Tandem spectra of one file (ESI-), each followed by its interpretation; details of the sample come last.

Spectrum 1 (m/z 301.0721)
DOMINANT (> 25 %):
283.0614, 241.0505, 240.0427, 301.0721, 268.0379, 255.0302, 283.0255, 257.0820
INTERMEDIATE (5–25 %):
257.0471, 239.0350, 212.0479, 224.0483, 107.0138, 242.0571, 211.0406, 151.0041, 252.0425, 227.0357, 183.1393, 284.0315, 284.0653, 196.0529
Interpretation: Composition C16H13O6-; not identified further. Collision energy 27.5.

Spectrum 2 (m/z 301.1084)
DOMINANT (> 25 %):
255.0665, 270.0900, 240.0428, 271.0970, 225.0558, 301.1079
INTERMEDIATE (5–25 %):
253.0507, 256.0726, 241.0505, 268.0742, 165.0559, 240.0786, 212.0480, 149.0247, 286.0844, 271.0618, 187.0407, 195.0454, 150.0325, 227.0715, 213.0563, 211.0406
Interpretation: C17H17O5-; most likely C17H18O5 as [M-H]-. No structure assigned. Collision energy 27.5.

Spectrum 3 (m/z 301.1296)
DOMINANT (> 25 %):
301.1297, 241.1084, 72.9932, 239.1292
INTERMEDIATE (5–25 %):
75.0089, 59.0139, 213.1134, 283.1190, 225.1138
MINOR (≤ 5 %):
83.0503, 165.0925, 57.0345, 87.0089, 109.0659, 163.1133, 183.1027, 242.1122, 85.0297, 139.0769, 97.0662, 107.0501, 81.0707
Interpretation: Composition C14H21O7-; not identified further. Collision energy 27.5.

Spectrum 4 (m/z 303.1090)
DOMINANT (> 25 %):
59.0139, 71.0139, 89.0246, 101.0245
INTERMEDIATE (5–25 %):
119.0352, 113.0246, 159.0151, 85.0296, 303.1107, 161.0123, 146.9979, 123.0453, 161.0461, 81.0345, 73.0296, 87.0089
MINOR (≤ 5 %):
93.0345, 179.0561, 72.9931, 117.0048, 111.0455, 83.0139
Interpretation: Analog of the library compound (CC1=C(COC2OC(CO)C(O)C(O)C2O)C(C(CO)C(=O)O)CC1); mass difference -58.0419, -C3H6O. So [M-H]- of C13H20O8. The link is tentative. Collision energy 27.5.

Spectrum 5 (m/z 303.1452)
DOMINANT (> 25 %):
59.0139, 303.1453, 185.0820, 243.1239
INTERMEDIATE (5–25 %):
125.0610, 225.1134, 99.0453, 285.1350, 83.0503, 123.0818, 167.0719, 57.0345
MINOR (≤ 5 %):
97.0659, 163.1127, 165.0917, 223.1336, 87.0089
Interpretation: Composition C14H23O7-; not identified further. Collision energy 27.5.

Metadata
Organism listed for the study: Platycodon grandiflorus
Mass spectrometer: Q Exactive
Study: Reference metabolome of Platycodon grandiflorus, several tissues, redundant spectra removed
